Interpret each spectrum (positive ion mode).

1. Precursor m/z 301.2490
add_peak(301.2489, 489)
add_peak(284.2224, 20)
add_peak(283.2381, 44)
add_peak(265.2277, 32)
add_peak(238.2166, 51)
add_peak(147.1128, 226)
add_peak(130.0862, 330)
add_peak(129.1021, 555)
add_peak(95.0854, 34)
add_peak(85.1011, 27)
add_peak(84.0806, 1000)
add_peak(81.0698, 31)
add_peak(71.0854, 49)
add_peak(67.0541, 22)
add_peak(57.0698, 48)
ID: [M+H]+, C16H32N2O3, CCCCCCCCCC(=O)NC(CCCCN)C(=O)O, Lys-C10:0 [level 2] Alternative with the same formula: C10:0 N-Acyl Lysine (CCCCCCCCCC(=O)NCCCCC(N)C(=O)O). tR 7.7 min.
Annotated peaks: 301.2489 C16H33N2O3+ precursor; 284.2224 C16H30NO3+ (loss of NH3); 283.2381 C16H31N2O2+ (loss of H2O); 265.2277 C16H29N2O+ (loss of 2 H2O); 238.2166 C15H28NO+ (loss of CH5NO2); 147.1128 C6H15N2O2+ (loss of C10H18O); 130.0862 C6H12NO2+ (loss of C10H21NO); 129.1021 C6H13N2O+ (loss of C10H20O2); 95.0854 C7H11+; 85.1011 C6H13+; 84.0806 C5H10N+; 81.0698 C6H9+; 71.0854 C5H11+; 67.0541 C5H7+; 57.0698 C4H9+

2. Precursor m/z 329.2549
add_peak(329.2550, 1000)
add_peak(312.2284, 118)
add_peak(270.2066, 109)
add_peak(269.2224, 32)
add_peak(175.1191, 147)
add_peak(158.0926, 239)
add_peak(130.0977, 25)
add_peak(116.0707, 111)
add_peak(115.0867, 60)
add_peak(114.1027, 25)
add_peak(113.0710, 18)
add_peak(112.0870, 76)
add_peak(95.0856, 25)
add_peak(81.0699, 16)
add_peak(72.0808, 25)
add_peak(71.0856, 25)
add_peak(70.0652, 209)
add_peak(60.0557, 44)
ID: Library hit: C10:0 N-Acyl Arginine; C16H32N4O3; [M+H]+; CCCCCCCCCC(=O)NC(CCCN=C(N)N)C(=O)O. tR 7.8 min.
Annotated peaks: 329.2550 C16H33N4O3+ precursor; 312.2284 C16H30N3O3+ (loss of NH3); 270.2066 C15H28NO3+ (*CCCC(NC(=O)CCCCCCCCC)C(=O)O); 269.2224 C15H29N2O2+ (loss of CH4N2O); 175.1191 C6H15N4O2+ (*NC(CCCN=C(N)N)C(=O)O); 158.0926 C6H12N3O2+ (*C(CCCN=C(N)N)C(=O)O); 130.0977 C5H12N3O+ (loss of C11H21NO2); 116.0707 C5H10NO2+; 115.0867 C5H11N2O+; 114.1027 C5H12N3+; 113.0710 C5H9N2O+; 112.0870 C5H10N3+; 95.0856 C7H11+; 81.0699 C6H9+; 72.0808 C4H10N+; 71.0856 C5H11+ (*CCCCC); 70.0652 C4H8N+

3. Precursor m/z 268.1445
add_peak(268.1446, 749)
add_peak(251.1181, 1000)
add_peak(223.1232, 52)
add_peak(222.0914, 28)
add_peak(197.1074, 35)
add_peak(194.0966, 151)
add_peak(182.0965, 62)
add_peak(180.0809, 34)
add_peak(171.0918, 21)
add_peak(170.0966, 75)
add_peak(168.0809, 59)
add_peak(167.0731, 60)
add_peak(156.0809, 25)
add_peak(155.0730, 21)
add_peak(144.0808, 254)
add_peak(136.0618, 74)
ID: Ion C16H18N3O+, likely [M+H]+ of C16H17N3O; structure open. Confidence 0.98. tR 7.9 min.
Annotated peaks: 268.1446 C16H18N3O+ precursor; 251.1181 C16H15N2O+ (loss of NH3); 223.1232 C15H15N2+ (loss of CH3NO); 194.0966 C14H12N+ (loss of C2H6N2O); 182.0965 C13H12N+ (loss of C3H6N2O); 170.0966 C12H12N+ (loss of C4H6N2O); 168.0809 C12H10N+ (loss of C4H8N2O); 144.0808 C10H10N+ (loss of C6H8N2O)
Possible structures for C16H17N3O [M+H]+ (probability): NC(=O)C1=CN2CCc3c([nH]c4ccccc34)C2CC1 (in silico): 15%; none of these: 85%

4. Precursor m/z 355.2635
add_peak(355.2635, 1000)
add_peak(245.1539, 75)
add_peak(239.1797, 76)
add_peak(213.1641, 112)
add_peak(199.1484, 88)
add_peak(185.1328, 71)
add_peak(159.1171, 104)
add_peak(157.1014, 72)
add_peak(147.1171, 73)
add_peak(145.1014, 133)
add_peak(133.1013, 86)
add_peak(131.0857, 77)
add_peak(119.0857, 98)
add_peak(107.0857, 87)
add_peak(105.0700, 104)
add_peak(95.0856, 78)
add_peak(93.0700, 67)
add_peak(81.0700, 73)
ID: Ion formula C24H35O2+; adduct and structure open. Likely class: Steroids and steroid derivatives. Confidence 1.00. tR 7.9 min.
Annotated peaks: 355.2635 C24H35O2+ precursor; 245.1539 C16H21O2+ (loss of C8H14); 239.1797 C18H23+ (loss of C6H12O2); 213.1641 C16H21+ (loss of C8H14O2); 199.1484 C15H19+ (loss of C9H16O2); 185.1328 C14H17+ (loss of C10H18O2); 159.1171 C12H15+ (loss of C12H20O2); 157.1014 C12H13+ (loss of C12H22O2); 147.1171 C11H15+; 145.1014 C11H13+; 133.1013 C10H13+; 131.0857 C10H11+; 119.0857 C9H11+; 107.0857 C8H11+; 105.0700 C8H9+; 95.0856 C7H11+; 93.0700 C7H9+; 81.0700 C6H9+

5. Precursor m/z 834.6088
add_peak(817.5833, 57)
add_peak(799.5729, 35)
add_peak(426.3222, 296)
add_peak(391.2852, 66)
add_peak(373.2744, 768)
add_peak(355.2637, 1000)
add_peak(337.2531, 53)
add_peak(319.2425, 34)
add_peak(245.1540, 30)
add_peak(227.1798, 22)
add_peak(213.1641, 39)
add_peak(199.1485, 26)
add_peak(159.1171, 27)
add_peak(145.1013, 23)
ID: Ion formula C48H84NO10+; adduct and structure open. Confidence 0.95. tR 8.0 min.
Annotated peaks: 817.5833 C48H81O10+ (loss of NH3); 426.3222 C24H44NO5+; 391.2852 C24H39O4+; 373.2744 C24H37O3+; 355.2637 C24H35O2+; 337.2531 C24H33O+

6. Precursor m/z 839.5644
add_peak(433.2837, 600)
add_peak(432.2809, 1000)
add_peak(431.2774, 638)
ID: Ion formula C48H80NaO10+; adduct and structure open. Confidence 0.99. tR 8.0 min.
Annotated peaks: 432.2809 C33H36+•; 431.2774 C24H40NaO5+

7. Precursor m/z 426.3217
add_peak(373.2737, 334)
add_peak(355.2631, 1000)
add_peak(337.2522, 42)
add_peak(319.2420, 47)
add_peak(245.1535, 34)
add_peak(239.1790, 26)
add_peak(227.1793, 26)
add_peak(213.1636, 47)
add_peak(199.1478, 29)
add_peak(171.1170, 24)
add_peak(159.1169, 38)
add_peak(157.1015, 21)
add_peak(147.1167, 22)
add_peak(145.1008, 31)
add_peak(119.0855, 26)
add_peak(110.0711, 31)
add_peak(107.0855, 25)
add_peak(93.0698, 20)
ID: [M+NH4]+, C24H40O5, CC(CCC(=O)O)C1CCC2C3C(O)CC4CC(O)CCC4(C)C3CC(O)C12C, cholic acid [level 2] A positional isomer or stereoisomer could give the same spectrum. (Lipids and lipid-like molecules / Steroids and steroid derivatives) Possibly an in-source product of scan 5. tR 8.0 min.
Annotated peaks: 373.2737 C24H37O3+ (loss of 2 H2O + NH3); 355.2631 C24H35O2+ (loss of H9NO3); 337.2522 C24H33O+ (loss of H11NO4); 227.1793 C17H23+ (loss of C7H21NO5); 213.1636 C16H21+; 199.1478 C15H19+; 171.1170 C13H15+; 159.1169 C12H15+; 157.1015 C12H13+; 147.1167 C11H15+; 145.1008 C11H13+; 119.0855 C9H11+; 107.0855 C8H11+; 93.0698 C7H9+

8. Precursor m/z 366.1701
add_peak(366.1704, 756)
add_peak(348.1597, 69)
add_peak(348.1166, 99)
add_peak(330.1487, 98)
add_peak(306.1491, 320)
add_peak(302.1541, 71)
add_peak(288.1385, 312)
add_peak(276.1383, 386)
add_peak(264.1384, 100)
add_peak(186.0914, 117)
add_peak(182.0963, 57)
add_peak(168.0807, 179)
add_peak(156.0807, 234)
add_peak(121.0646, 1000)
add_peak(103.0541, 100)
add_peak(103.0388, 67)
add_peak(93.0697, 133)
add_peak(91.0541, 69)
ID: Ion formula C22H24NO4+; adduct and structure open. Confidence 0.95. tR 8.2 min.
Annotated peaks: 366.1704 C22H24NO4+ precursor; 348.1597 C22H22NO3+ (loss of H2O); 330.1487 C22H20NO2+ (loss of 2 H2O); 306.1491 C20H20NO2+ (loss of C2H4O2); 302.1541 C21H20NO+ (loss of CH2O2 + H2O); 288.1385 C20H18NO+ (loss of C2H6O3); 276.1383 C19H18NO+ (loss of C3H6O3); 264.1384 C18H18NO+ (loss of C4H6O3); 186.0914 C12H12NO+ (loss of C10H12O3); 182.0963 C13H12N+ (loss of C9H12O4); 168.0807 C12H10N+ (loss of C10H14O4); 156.0807 C11H10N+; 121.0646 C8H9O+; 103.0541 C8H7+; 103.0388 C4H7O3+; 93.0697 C7H9+; 91.0541 C7H7+

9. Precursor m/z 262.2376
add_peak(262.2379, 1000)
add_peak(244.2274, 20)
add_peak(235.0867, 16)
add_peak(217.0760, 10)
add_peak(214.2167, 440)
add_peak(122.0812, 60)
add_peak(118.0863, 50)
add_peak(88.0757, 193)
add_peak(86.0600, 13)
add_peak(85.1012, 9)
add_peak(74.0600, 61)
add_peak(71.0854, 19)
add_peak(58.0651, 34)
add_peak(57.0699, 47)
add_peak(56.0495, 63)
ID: Ion formula C14H32NO3+; adduct and structure open. Confidence 0.98. tR 8.4 min.
Annotated peaks: 262.2379 C14H32NO3+ precursor; 244.2274 C14H30NO2+ (loss of H2O); 214.2167 C13H28NO+ (loss of CH4O2); 122.0812 C4H12NO3+ (loss of C10H20); 118.0863 C5H12NO2+ (loss of C9H20O); 88.0757 C4H10NO+ (loss of C10H22O2); 74.0600 C3H8NO+ (loss of C11H24O2); 71.0854 C5H11+ (loss of C9H21NO3); 58.0651 C3H8N+; 57.0699 C4H9+; 56.0495 C3H6N+

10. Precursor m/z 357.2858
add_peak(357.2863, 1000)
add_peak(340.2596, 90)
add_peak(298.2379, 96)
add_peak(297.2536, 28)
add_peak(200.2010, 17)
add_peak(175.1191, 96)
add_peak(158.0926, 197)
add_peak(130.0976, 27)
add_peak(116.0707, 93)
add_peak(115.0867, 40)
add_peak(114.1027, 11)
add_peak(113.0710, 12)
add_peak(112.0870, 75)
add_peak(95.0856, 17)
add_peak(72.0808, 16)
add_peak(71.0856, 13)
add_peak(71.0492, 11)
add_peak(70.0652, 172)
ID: [M+H]+ of Arg-C12:0 (C18H36N4O3); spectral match. CCCCCCCCCCCC(=O)NC(CCCNC(=N)N)C(=O)O Chain, branch and double-bond positions are not determined. tR 8.8 min.
Annotated peaks: 357.2863 C18H37N4O3+ precursor; 340.2596 C18H34N3O3+ (loss of NH3); 298.2379 C17H32NO3+ (loss of CH5N3); 297.2536 C17H33N2O2+ (loss of CH4N2O); 200.2010 C12H26NO+ (loss of C6H11N3O2); 175.1191 C6H15N4O2+ (loss of C12H22O); 158.0926 C6H12N3O2+ (loss of C12H25NO); 130.0976 C5H12N3O+; 116.0707 C5H10NO2+; 115.0867 C5H11N2O+; 114.1027 C5H12N3+; 113.0710 C5H9N2O+; 112.0870 C5H10N3+; 95.0856 C7H11+; 72.0808 C4H10N+; 71.0856 C5H11+; 71.0492 C4H7O+; 70.0652 C4H8N+

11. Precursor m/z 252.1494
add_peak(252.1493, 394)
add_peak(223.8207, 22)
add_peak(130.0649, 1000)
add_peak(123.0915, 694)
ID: Ion C16H18N3+, likely [M+H]+ of C16H17N3; structure open. Likely class: Indoles and derivatives. Confidence 0.99. tR 8.8 min.
Annotated peaks: 252.1493 C16H18N3+ precursor; 130.0649 C9H8N+ (loss of C7H10N2); 123.0915 C7H11N2+ (loss of C9H7N)

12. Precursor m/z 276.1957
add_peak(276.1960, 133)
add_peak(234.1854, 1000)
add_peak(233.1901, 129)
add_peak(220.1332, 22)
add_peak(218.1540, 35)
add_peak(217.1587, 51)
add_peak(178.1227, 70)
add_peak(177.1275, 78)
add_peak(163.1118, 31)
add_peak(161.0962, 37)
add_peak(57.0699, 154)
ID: Ion formula C17H26NO2+; adduct and structure open. Confidence 0.93. tR 8.9 min.
Annotated peaks: 276.1960 C17H26NO2+ precursor; 234.1854 C15H24NO+ (loss of C2H2O); 233.1901 C16H25O+ (loss of HNCO); 217.1587 C15H21O+ (loss of C2H5NO); 178.1227 C11H16NO+ (loss of C6H10O); 177.1275 C12H17O+ (loss of C5H9NO); 57.0699 C4H9+

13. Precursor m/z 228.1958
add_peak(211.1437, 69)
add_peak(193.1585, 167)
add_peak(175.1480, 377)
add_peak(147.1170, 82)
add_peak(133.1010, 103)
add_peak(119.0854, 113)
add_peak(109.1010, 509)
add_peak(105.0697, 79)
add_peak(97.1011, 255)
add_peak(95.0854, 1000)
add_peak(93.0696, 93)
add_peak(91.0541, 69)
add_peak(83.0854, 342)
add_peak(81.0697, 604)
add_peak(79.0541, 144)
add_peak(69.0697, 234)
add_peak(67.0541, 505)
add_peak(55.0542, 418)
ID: Ion formula C13H26NO2+; adduct and structure open. Confidence 1.00. tR 8.9 min.
Annotated peaks: 193.1585 C13H21O+ (loss of H2O + NH3); 175.1480 C13H19+ (loss of 2 H2O + NH3); 147.1170 C11H15+ (loss of C2H11NO2); 133.1010 C10H13+ (loss of C3H13NO2); 119.0854 C9H11+ (loss of C4H15NO2); 109.1010 C8H13+ (loss of C5H13NO2); 105.0697 C8H9+ (loss of C5H17NO2); 97.1011 C7H13+ (loss of C6H13NO2); 95.0854 C7H11+ (loss of C6H15NO2); 93.0696 C7H9+ (loss of C6H17NO2); 91.0541 C7H7+ (loss of C6H19NO2); 83.0854 C6H11+ (loss of C7H15NO2); 81.0697 C6H9+ (loss of C7H17NO2); 79.0541 C6H7+ (loss of C7H19NO2); 69.0697 C5H9+ (loss of C8H17NO2); 67.0541 C5H7+ (loss of C8H19NO2); 55.0542 C4H7+ (loss of C9H19NO2)

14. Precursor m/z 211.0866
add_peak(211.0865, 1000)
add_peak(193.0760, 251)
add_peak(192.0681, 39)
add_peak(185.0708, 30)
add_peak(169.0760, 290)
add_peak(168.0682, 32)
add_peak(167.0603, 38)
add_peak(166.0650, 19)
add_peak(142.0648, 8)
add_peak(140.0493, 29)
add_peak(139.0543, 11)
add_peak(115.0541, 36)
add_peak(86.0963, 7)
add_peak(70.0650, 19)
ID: C13H10N2O, seen as [M+H]+. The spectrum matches 1-acetyl beta carboline, CC(=O)c1nccc2c1[nH]c1ccccc12 (MSI level 2). (Harmala alkaloids). tR 9.0 min.
Annotated peaks: 211.0865 C13H11N2O+ precursor; 193.0760 C13H9N2+ (loss of H2O); 192.0681 C13H8N2+•; 185.0708 C11H9N2O+ (loss of C2H2); 169.0760 C11H9N2+ (loss of C2H2O); 167.0603 C11H7N2+ (loss of C2H4O); 166.0650 C12H8N+ (loss of CH3NO)

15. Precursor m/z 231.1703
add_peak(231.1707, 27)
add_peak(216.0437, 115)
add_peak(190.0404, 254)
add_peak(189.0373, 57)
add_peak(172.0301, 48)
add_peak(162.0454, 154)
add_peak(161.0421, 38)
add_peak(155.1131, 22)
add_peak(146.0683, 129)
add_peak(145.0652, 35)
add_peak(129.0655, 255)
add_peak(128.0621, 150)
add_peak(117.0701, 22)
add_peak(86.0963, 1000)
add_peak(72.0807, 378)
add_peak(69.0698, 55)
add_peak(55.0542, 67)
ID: Ion C11H23N2O3+, likely [M+H]+ of C11H22N2O3; structure open. Confidence 0.98. tR 9.1 min.
Annotated peaks: 231.1707 C11H23N2O3+ precursor; 129.0655 C5H9N2O2+ (loss of C6H14O); 86.0963 C5H12N+ (loss of C6H11NO3); 72.0807 C4H10N+ (loss of C7H13NO3); 69.0698 C5H9+ (loss of C6H14N2O3); 55.0542 C4H7+ (loss of C7H16N2O3)

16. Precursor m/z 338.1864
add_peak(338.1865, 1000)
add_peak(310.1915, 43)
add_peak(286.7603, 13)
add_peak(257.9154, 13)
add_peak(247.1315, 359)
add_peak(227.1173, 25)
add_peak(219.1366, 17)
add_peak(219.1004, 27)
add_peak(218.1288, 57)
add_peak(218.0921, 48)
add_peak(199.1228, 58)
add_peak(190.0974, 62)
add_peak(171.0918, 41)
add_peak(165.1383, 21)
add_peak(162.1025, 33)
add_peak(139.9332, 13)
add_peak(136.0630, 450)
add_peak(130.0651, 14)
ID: Ion C20H24N3O2+, likely [M+H]+ of C20H23N3O2; structure open. Confidence 0.73. tR 9.2 min.
Annotated peaks: 338.1865 C20H24N3O2+ precursor; 310.1915 C19H24N3O+ (loss of CO); 247.1315 C13H17N3O2+•; 227.1173 C14H15N2O+ (loss of C6H9NO); 218.1288 C12H16N3O+ (loss of C8H8O); 218.0921 C11H12N3O2+ (loss of C9H12); 199.1228 C13H15N2+ (loss of C7H9NO2); 190.0974 C10H12N3O+ (loss of C10H12O); 171.0918 C11H11N2+ (loss of C9H13NO2); 165.1383 C10H17N2+ (loss of C10H7NO2); 162.1025 C9H12N3+ (loss of C11H12O2); 136.0630 C7H8N2O+•

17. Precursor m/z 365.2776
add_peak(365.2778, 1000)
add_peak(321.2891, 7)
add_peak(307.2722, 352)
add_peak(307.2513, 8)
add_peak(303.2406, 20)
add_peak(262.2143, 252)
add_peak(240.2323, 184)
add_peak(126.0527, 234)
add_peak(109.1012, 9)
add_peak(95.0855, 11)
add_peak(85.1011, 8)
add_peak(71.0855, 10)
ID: [M+Na]+ of C19H38N2O3: Lauramidopropyl betaine, CCCCCCCCCCCC(=O)NCCC[N+](C)(C)CC(=O)[O-], or an isomer much like it. Likely class: Carboxylic acids and derivatives. Confidence 0.94. tR 9.3 min.
Annotated peaks: 365.2778 C19H38N2NaO3+ precursor; 307.2722 C17H36N2NaO+ (loss of C2H2O2); 303.2406 C17H32N2NaO+ (loss of C2H6O2); 262.2143 C15H29NNaO+ (loss of C4H9NO2); 240.2323 C15H30NO+ (loss of C4H8NNaO2); 126.0527 C4H9NNaO2+
Possible structures for C19H38N2O3 [M+Na]+ (probability): Lauramidopropyl betaine, CCCCCCCCCCCC(=O)NCCC[N+](C)(C)CC(=O)[O-]: 94%; none of these: 6%

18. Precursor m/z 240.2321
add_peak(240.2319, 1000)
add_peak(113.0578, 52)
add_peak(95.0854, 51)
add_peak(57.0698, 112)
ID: Ion formula C15H30NO+; adduct and structure open. Confidence 0.94. tR 9.3 min.
Annotated peaks: 240.2319 C15H30NO+ precursor; 95.0854 C7H11+ (loss of C8H19NO); 57.0698 C4H9+ (loss of C11H21NO)

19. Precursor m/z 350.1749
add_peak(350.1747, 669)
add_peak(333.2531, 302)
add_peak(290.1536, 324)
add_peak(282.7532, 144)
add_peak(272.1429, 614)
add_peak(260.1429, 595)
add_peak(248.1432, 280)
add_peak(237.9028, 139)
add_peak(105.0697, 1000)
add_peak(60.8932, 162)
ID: Ion formula C22H24NO3+; adduct and structure open. Confidence 0.99. tR 9.4 min.
Annotated peaks: 350.1747 C22H24NO3+ precursor; 290.1536 C20H20NO+ (loss of C2H4O2); 272.1429 C20H18N+ (loss of C2H6O3); 260.1429 C19H18N+ (loss of C3H6O3); 248.1432 C18H18N+ (loss of C4H6O3); 105.0697 C8H9+

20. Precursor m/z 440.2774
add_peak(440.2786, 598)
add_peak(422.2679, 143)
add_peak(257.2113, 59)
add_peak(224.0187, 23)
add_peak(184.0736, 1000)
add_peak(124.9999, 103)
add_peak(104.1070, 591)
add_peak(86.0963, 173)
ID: [M+H]+ of LPC 12:0, C20H42NO7P (rule-based lipid annotation). The spectrum gives chain length, not branching or attachment site. tR 9.5 min.
Annotated peaks: 440.2786 C20H43NO7P+ precursor; 257.2113 C15H29O3+ (loss of C5H14NO4P); 184.0736 C5H15NO4P+; 124.9999 C2H6O4P+; 104.1070 C5H14NO+; 86.0963 C5H12N+

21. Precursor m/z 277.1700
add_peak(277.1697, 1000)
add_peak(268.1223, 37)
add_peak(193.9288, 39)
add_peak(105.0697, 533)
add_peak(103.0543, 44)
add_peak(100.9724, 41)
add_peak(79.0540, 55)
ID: Ion formula C19H21N2+; adduct and structure open. Confidence 0.98. tR 9.6 min.
Annotated peaks: 277.1697 C19H21N2+ precursor; 105.0697 C8H9+ (loss of C11H12N2); 103.0543 C8H7+ (loss of C11H14N2); 79.0540 C6H7+ (loss of C13H14N2)

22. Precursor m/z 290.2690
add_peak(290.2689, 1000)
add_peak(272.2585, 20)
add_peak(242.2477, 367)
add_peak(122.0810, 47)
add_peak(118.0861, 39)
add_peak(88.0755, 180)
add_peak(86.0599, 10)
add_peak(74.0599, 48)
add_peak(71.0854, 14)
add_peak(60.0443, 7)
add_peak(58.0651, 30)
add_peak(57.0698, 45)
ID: Ion C16H36NO3+, likely [M+H]+ of C16H35NO3; structure open. Likely class: Organonitrogen compounds. Confidence 0.89. tR 9.6 min.
Annotated peaks: 290.2689 C16H36NO3+ precursor; 272.2585 C16H34NO2+ (loss of H2O); 242.2477 C15H32NO+ (loss of CH4O2); 122.0810 C4H12NO3+ (loss of C12H24); 118.0861 C5H12NO2+ (loss of C11H24O); 88.0755 C4H10NO+; 74.0599 C3H8NO+; 58.0651 C3H8N+; 57.0698 C4H9+
Possible structures for C16H35NO3 [M+H]+ (probability): N,N-bis(2-hydroxyethyl)dodecan-1-amine oxide, CCCCCCCCCCCC[N+]([O-])(CCO)CCO: 49%; none of these: 51%

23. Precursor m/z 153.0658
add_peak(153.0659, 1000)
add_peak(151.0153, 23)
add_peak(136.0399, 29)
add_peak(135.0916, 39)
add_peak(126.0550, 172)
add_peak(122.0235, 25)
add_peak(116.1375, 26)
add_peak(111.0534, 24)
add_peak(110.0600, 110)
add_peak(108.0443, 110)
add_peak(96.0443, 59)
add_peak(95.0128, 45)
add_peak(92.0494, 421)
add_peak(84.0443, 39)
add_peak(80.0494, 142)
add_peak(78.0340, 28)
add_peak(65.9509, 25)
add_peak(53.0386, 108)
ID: [M+H]+ of C7H8N2O2; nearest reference Cn1ccc(=O)c(C(=N)O)c1, or a close isomer. (Pyridines and derivatives). tR 9.7 min.
Annotated peaks: 153.0659 C7H9N2O2+ precursor; 136.0399 C7H6NO2+ (loss of NH3); 108.0443 C6H6NO+ (loss of CH3NO); 95.0128 C5H3O2+ (loss of C2H6N2); 92.0494 C6H6N+ (loss of CH3NO2); 84.0443 C4H6NO+ (loss of C3H3NO); 80.0494 C5H6N+ (loss of C2H3NO2); 78.0340 C5H4N+ (loss of C2H5NO2); 53.0386 C4H5+ (loss of C3H4N2O2)

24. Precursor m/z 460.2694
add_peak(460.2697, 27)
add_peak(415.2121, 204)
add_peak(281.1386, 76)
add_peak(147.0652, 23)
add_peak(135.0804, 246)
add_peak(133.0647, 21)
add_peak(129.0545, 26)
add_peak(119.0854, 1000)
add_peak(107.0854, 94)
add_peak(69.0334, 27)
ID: Precursor ion composition C26H38NO6+; no structure assigned. tR 10.0 min.
Annotated peaks: 460.2697 C26H38NO6+ precursor; 415.2121 C24H31O6+ (loss of C2H7N); 281.1386 C15H21O5+ (loss of C11H17NO); 135.0804 C9H11O+; 119.0854 C9H11+; 107.0854 C8H11+

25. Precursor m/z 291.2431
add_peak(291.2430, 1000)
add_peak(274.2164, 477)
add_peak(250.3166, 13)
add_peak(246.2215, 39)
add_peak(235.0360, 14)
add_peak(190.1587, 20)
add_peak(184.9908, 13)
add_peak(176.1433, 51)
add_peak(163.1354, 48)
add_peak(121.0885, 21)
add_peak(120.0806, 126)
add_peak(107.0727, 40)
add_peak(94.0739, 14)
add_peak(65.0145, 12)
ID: Ion C18H31N2O+, likely [M+H]+ of C18H30N2O; structure open. Likely class: Pyridines and derivatives. Confidence 0.76. tR 10.2 min.
Annotated peaks: 291.2430 C18H31N2O+ precursor; 274.2164 C18H28NO+ (loss of NH3); 246.2215 C17H28N+ (loss of CH3NO); 190.1587 C13H20N+ (loss of C5H11NO); 176.1433 C12H18N+ (loss of C6H13NO); 163.1354 C11H17N+•; 120.0806 C8H10N+ (loss of C10H21NO)

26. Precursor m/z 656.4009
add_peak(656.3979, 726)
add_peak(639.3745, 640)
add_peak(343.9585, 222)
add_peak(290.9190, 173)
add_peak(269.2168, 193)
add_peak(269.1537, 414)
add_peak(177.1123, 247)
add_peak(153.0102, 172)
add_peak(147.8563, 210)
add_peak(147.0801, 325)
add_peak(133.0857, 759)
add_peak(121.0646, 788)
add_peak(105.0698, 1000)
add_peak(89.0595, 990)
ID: Ion C34H58NO11+, likely [M+NH4]+ of C34H54O11; structure open. Confidence 0.93. tR 10.2 min.
Annotated peaks: 656.3979 C34H58NO11+ precursor; 639.3745 C34H55O11+ (loss of NH3); 269.1537 C18H21O2+; 177.1123 C8H17O4+; 147.0801 C10H11O+; 133.0857 C6H13O3+; 121.0646 C8H9O+; 105.0698 C8H9+; 89.0595 C4H9O2+
Possible structures for C34H54O11 [M+NH4]+ (probability): CC(c1ccccc1)c1ccc(OCCOCCOCCOCCOCCOCCOCCOCCOCCOCCO)cc1 (in silico): 11%; none of these: 89%

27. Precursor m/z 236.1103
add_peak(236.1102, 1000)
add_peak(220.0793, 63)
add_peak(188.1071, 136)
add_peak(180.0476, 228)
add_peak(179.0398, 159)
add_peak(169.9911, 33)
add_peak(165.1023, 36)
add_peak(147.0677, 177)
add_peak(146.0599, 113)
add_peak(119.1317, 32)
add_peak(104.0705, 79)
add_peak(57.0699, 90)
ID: Ion C13H18NOS+, likely [M+H]+ of C13H17NOS; structure open. Confidence 0.94. tR 10.2 min.
Annotated peaks: 236.1102 C13H18NOS+ precursor; 220.0793 C12H14NOS+ (loss of CH4); 188.1071 C12H14NO+ (loss of CH4S); 180.0476 C9H10NOS+ (loss of C4H8); 179.0398 C9H9NOS+•; 147.0677 C9H9NO+•; 146.0599 C9H8NO+ (loss of C4H10S); 57.0699 C4H9+ (loss of C9H9NOS)

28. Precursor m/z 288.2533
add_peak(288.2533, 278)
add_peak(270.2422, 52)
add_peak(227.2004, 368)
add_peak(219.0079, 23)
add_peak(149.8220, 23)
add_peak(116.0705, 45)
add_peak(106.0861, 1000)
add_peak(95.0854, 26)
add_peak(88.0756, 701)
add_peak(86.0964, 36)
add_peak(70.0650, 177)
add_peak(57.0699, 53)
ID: C16H33NO3, seen as [M+H]+. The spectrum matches Lauryl diethanolamide, CCCCCCCCCCCC(=O)N(CCO)CCO (MSI level 2). Chain, branch and double-bond positions are not determined. tR 10.2 min.
Annotated peaks: 288.2533 C16H34NO3+ precursor; 270.2422 C16H32NO2+ (loss of H2O); 227.2004 C14H27O2+ (loss of C2H7NO); 106.0861 C4H12NO2+ (loss of C12H22O); 95.0854 C7H11+ (loss of C9H23NO3); 88.0756 C4H10NO+; 70.0650 C4H8N+; 57.0699 C4H9+

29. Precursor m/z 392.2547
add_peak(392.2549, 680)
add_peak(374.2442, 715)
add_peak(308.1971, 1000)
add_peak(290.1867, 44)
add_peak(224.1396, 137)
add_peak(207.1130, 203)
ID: Ion formula C21H34N3O4+; adduct and structure open. Likely class: Benzene and substituted derivatives. Confidence 1.00. tR 10.4 min.
Annotated peaks: 392.2549 C21H34N3O4+ precursor; 374.2442 C21H32N3O3+ (loss of H2O); 308.1971 C16H26N3O3+ (loss of C5H8O); 290.1867 C16H24N3O2+ (loss of C5H10O2); 224.1396 C11H18N3O2+ (loss of C10H16O2); 207.1130 C11H15N2O2+ (loss of C10H19NO2)

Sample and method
Instrument: Orbitrap Fusion Lumos
Preparation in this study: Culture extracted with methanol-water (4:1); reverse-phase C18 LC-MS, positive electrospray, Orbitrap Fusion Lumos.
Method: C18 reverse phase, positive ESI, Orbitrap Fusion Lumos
Material: culture
Extract: methanol-water (4:1)
Treatment: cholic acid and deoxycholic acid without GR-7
Run type: medium control
Study: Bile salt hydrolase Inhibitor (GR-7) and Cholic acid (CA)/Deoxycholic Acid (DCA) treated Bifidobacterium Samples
Keywords: Bifidobacterium, Bile Acids, GR-7
